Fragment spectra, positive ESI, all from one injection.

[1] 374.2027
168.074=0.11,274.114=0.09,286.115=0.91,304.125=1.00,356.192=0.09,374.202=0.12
Best formula C21H25F2N3O as [M+H]+; not identified further. Retention time: 291 s.
Peaks: 374.202 = C21H26F2N3O+ (precursor); 356.192 = C21H24F2N3+; 304.125 = C16H16F2N3O+; 286.115 = C16H14F2N3+; 274.114 = C15H14F2N3+; 168.074 = C10H10F2+•

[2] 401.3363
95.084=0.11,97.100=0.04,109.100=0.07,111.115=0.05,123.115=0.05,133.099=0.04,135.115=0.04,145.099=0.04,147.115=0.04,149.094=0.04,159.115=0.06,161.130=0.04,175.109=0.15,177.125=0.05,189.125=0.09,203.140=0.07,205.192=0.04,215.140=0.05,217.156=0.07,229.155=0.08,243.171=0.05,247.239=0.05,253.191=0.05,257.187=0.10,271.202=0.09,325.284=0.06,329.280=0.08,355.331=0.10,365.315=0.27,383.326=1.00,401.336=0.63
C22H45N2O4+ fits the precursor and fragments; [M+H]+ of C22H44N2O4. Structure not assigned. Retention time: 2118 s.
Peaks: 401.336 = C22H45N2O4+ (precursor); 383.326 = C22H43N2O3+; 365.315 = C22H41N2O2+; 355.331 = C21H43N2O2+; 329.280 = C18H37N2O3+; 325.284 = C19H37N2O2+; 271.202 = C14H27N2O3+; 257.187 = C13H25N2O3+; 247.239 = C13H31N2O2+; 243.171 = C12H23N2O3+; 229.155 = C11H21N2O3+; 217.156 = C10H21N2O3+; 215.140 = C10H19N2O3+; 205.192 = C10H25N2O2+

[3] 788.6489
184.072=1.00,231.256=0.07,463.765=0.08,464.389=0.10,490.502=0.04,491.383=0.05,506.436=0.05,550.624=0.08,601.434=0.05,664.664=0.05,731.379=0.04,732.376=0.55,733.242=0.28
Level 3: PC O-37:1 | C45H90NO7P | [M+H]+. Retention time: 3817 s.
Peaks: 506.436 = C28H61NO4P+; 184.072 = C9H12O4+•

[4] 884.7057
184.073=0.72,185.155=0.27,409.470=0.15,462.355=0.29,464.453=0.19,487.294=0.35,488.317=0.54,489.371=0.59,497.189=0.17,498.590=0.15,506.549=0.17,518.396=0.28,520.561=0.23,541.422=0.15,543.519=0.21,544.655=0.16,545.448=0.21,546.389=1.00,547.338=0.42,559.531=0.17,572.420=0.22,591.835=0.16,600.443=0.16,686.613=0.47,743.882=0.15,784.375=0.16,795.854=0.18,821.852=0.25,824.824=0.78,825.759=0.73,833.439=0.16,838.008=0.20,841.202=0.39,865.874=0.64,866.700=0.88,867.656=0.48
Formula only (level 4): ion C51H99NO8P+; adduct uncertain. Retention time: 3861 s.
Peaks: 866.700 = C51H97NO7P+; 559.531 = C34H71O5+; 547.338 = C28H52O8P+; 541.422 = C28H62O7P+; 518.396 = C28H57NO5P+; 489.371 = C27H54O5P+; 184.073 = C5H15NO4P+

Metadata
Sample origin: Homo sapiens
Acquired on: LTQ Orbitrap Velos
Study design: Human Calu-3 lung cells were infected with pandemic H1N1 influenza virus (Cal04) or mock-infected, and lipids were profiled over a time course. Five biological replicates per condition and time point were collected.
Sample metadata: method: lipidomics LC-MS/MS, positive mode, C18 column, LTQ Orbitrap Velos; material: cultured lung cells, lipid extract; treatment: pandemic H1N1 influenza virus (Cal04); extract: MPLEx chloroform/methanol, organic phase (lipids); time: 24 h; strain: Calu-3
Project: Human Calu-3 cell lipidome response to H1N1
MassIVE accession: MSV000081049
